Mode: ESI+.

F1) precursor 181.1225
**LARGE (over 25%)** 181.1226 [precursor]
**SMALL (up to 25%)** 135.1170 [C10H15+ loss of CH2O2] 163.1120 [C11H15O+ loss of H2O] 107.0857 [C8H11+ loss of C3H6O2] 121.1013 [C9H13+ loss of C2H4O2] 95.0857 [C7H11+ loss of C4H6O2] 123.0806 [C8H11O+ loss of C3H6O] 145.1014 [C11H13+ loss of 2 H2O] 139.0755 [C8H11O2+ loss of C3H6] 93.0700 [C7H9+ loss of C4H8O2] 81.0702 [C6H9+] 125.0599 [C7H9O2+ loss of C4H8] 153.1276 [C10H17O+ loss of CO] 119.0857 [C9H11+ loss of C2H6O2] 121.0651 [C8H9O+ loss of C3H8O] 109.1014 [C8H13+ loss of C3H4O2] 79.0545 [C6H7+] 137.1326 [C10H17+ loss of CO2]
Call: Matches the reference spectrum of Dihydroactinidiolide. Formula C11H16O2, ion [M+H]+, structure CC1(C)CCCC2(C)OC(=O)C=C12. Compound class: Organoheterocyclic compounds / Benzofurans. tR 7.8 min.

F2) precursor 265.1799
**LARGE (over 25%)** 265.1798 [precursor] 187.1485 [C14H19+ loss of C2H6O3] 205.1591 [C14H21O+ loss of C2H4O2]
**SMALL (up to 25%)** 145.1015 [C11H13+] 131.0858 [C10H11+] 133.1013 [C10H13+] 107.0857 [C8H11+] 105.0701 [C8H9+] 233.1542 [C15H21O2+ loss of CH4O] 215.1437 [C15H19O+ loss of CH6O2] 119.0857 [C9H11+] 81.0702 [C6H9+] 147.1171 [C11H15+] 135.0808 [C9H11O+] 247.1701 [C16H23O2+ loss of H2O] 95.0857 [C7H11+] 121.1014 [C9H13+] 205.1234 [C13H17O2+ loss of C3H8O]
Call: Ion formula C16H25O3+; adduct and structure open. (p = 1.00). tR 7.8 min.

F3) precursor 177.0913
**LARGE (over 25%)** 159.0808 [C11H11O+ loss of H2O] 177.0913 [precursor]
**SMALL (up to 25%)** 131.0857 [C10H11+ loss of CH2O2] 149.0964
Call: Ion formula C11H13O2+; adduct and structure open. (p = 1.00). tR 7.9 min.

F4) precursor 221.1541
**LARGE (over 25%)** 203.1435 [C14H19O+ loss of H2O] 163.1122 [C11H15O+ loss of C3H6O] 221.1540 [precursor] 161.0601 177.1277 [C12H17O+ loss of C2H4O] 161.0965 [C11H13O+ loss of C3H8O] 159.1172 [C12H15+ loss of C2H6O2] 119.0858 [C9H11+] 161.1328 [C12H17+ loss of C2H4O2] 133.1013 [C10H13+ loss of C4H8O2]
**SMALL (up to 25%)** 203.1067 175.1119 [C12H15O+ loss of C2H6O] 157.1016 [C12H13+ loss of C2H8O2] 147.0809 [C10H11O+ loss of C4H10O] 105.0702 [C8H9+] 147.1170 [C11H15+ loss of C3H6O2] 175.1487 [C13H19+ loss of CH2O2] 165.0912 [C10H13O2+ loss of C4H8]
Call: Ion formula C14H21O2+; adduct and structure open. (p = 0.99). tR 8.0 min.

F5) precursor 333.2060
**LARGE (over 25%)** 333.2064 [precursor] 315.1955 [C20H27O3+ loss of H2O] 287.2003 [C19H27O2+ loss of CH2O2] 269.1902 [C19H25O+ loss of CH2O2 + H2O]
**SMALL (up to 25%)** 277.1432 [C16H21O4+ loss of C4H8] 251.1797 [C19H23+ loss of CH6O4] 215.1434 [C15H19O+] 231.1384 [C15H19O2+] 213.1275 [C15H17O+] 199.1483 [C15H19+] 227.1439 [C16H19O+] 291.1584 [C17H23O4+ loss of C3H6] 245.1540 [C16H21O2+ loss of C4H8O2] 161.0962 [C11H13O+] 297.1853 [C20H25O2+ loss of 2 H2O] 197.1172 [C11H17O3+] 241.1955 [C18H25+ loss of C2H4O4] 211.1482 [C16H19+]
Call: Ion formula C20H29O4+; adduct and structure open. (p = 1.00). tR 8.0 min.

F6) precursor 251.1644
**LARGE (over 25%)** 251.1642 [precursor] 147.1170 [C11H15+] 205.1591 [C14H21O+ loss of CH2O2] 233.1540 [C15H21O2+ loss of H2O] 205.1229 [C13H17O2+ loss of C2H6O] 145.1014 [C11H13+] 149.0600 [C9H9O2+] 233.1184 187.1487 [C14H19+ loss of CH2O2 + H2O]
**SMALL (up to 25%)** 191.1069 [C12H15O2+ loss of C3H8O] 105.0700 [C8H9+] 163.1122 [C11H15O+ loss of C4H8O2] 191.1431 [C13H19O+ loss of C2H4O2] 175.1124 [C12H15O+ loss of C3H8O2] 107.0855 [C8H11+] 95.0857 [C7H11+] 215.1431 [C15H19O+ loss of 2 H2O] 119.0857 [C9H11+]
Call: Ion formula C15H23O3+; adduct and structure open. (p = 1.00). tR 8.0 min.

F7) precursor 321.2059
**LARGE (over 25%)** 321.2052 [precursor] 193.0862 [C11H13O3+] 95.0856 [C7H11+] 153.0548 [C8H9O3+] 303.1950 [C19H27O3+ loss of H2O] 151.0757 [C9H11O2+]
**SMALL (up to 25%)** 145.1014 [C11H13+] 285.1842 85.0650 [C5H9O+] 81.0701 [C6H9+] 267.1738 [C19H23O+ loss of 3 H2O] 107.0857 [C8H11+] 131.0856 [C10H11+] 149.1326 [C11H17+] 119.0856 [C9H11+] 229.1582 [C16H21O+ loss of C3H8O3] 147.1167 [C11H15+] 121.1011 [C9H13+]
Call: Ion formula C19H29O4+; adduct and structure open. (p = 0.99). tR 8.1 min.

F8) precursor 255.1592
**LARGE (over 25%)** 255.1592 [precursor] 181.0862 [C10H13O3+ loss of C4H10O] 237.1487 [C14H21O3+ loss of H2O] 199.0969 [C10H15O4+ loss of C4H8] 107.0855 [C8H11+] 121.1013 [C9H13+] 209.1534 [C13H21O2+ loss of CH2O2] 163.0758 153.0911 [C9H13O2+] 135.0807 [C9H11O+] 223.0964 109.1012 [C8H13+] 177.1278 [C12H17O+ loss of C2H6O3] 195.1380 [C12H19O2+ loss of C2H4O2]
**SMALL (up to 25%)** 93.0701 [C7H9+] 121.0645 [C8H9O+] 123.0807 [C8H11O+] 97.0648 [C6H9O+]
Call: Ion formula C14H23O4+; adduct and structure open. (p = 1.00). tR 8.2 min.

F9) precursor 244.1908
**LARGE (over 25%)** 212.1648 [C12H22NO2+ loss of CH4O] 213.1124 149.1327 [C11H17+ loss of C2H9NO3]
**SMALL (up to 25%)** 107.0857 [C8H11+] 166.1593 [C11H20N+ loss of C2H6O3] 149.0964 [C10H13O+ loss of C3H13NO2] 227.1282 151.1120 [C10H15O+ loss of C3H11NO2] 167.1069 [C10H15O2+ loss of C3H11NO] 123.0805 [C8H11O+] 195.1019 167.1433 [C11H19O+ loss of C2H7NO2] 121.1014 [C9H13+] 109.1013 [C8H13+] 83.0858 [C6H11+] 93.0701 [C7H9+] 81.0701 [C6H9+] 159.1172 [C12H15+ loss of CH11NO3]
Call: Ion formula C13H26NO3+; adduct and structure open. (p = 1.00). tR 8.3 min.

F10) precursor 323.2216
**LARGE (over 25%)** 133.1014 [C10H13+] 213.1642 [C16H21+] 231.1748 [C16H23O+ loss of C3H8O3] 323.2218 [precursor] 147.1171 [C11H15+] 121.1013 [C9H13+] 135.1169 [C10H15+] 91.0544 [C7H7+] 119.0857 [C9H11+] 93.0701 [C7H9+] 105.0700 [C8H9+] 171.1170 [C13H15+] 107.0856 [C8H11+] 131.0857 [C10H11+] 145.1014 [C11H13+] 81.0701 [C6H9+]
**SMALL (up to 25%)** 95.0857 [C7H11+] 79.0545 [C6H7+]
Call: Ion formula C19H31O4+; adduct and structure open. (p = 1.00). tR 8.4 min.

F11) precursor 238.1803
**LARGE (over 25%)** 238.1803 [precursor] 111.0805 [C7H11O+] 206.1541 [C13H20NO+ loss of CH4O] 161.1326 [C12H17+ loss of C2H7NO2] 119.0856 [C9H11+]
**SMALL (up to 25%)** 81.0701 [C6H9+] 189.1275 [C13H17O+ loss of CH7NO] 163.1118 [C11H15O+ loss of C3H9NO] 164.1071 [C10H14NO+ loss of C4H10O] 221.1539 [C14H21O2+ loss of NH3] 135.1168 [C10H15+] 107.0856 [C8H11+] 93.0700 [C7H9+] 95.0856 [C7H11+] 105.0700 [C8H9+] 147.1169 [C11H15+ loss of C3H9NO2] 102.0550 [C4H8NO2+] 79.0544 [C6H7+]
Call: Ion formula C14H24NO2+; adduct and structure open. (p = 0.95). tR 8.5 min.

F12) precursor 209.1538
**LARGE (over 25%)** 133.1013 [C10H13+ loss of C3H8O2] 209.1538 [precursor] 191.1432 [C13H19O+ loss of H2O] 149.0964 [C10H13O+ loss of C3H8O] 131.0857 [C10H11+ loss of C3H10O2] 91.0543 [C7H7+] 135.0805 [C9H11O+ loss of C4H10O] 173.1326 [C13H17+ loss of 2 H2O] 153.0913 [C9H13O2+ loss of C4H8]
**SMALL (up to 25%)** 107.0856 [C8H11+] 84.9599 151.1121 [C10H15O+ loss of C3H6O] 93.0700 [C7H9+] 109.1013 [C8H13+] 149.1328 [C11H17+ loss of C2H4O2] 121.1014 [C9H13+ loss of C4H8O2] 105.0701 [C8H9+] 163.1484 [C12H19+ loss of CH2O2]
Call: Ion formula C13H21O2+; adduct and structure open. (p = 1.00). tR 8.6 min.

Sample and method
Organism or sample type: Pseudo-nitzschia multiseries
MS platform: Q-Exactive
Preparation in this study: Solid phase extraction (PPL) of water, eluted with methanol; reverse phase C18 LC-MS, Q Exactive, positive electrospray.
Material: culture dissolved organic matter
Extract: filtered (DOM)
Title: Pseudonitzschia Metabolomes
Tags: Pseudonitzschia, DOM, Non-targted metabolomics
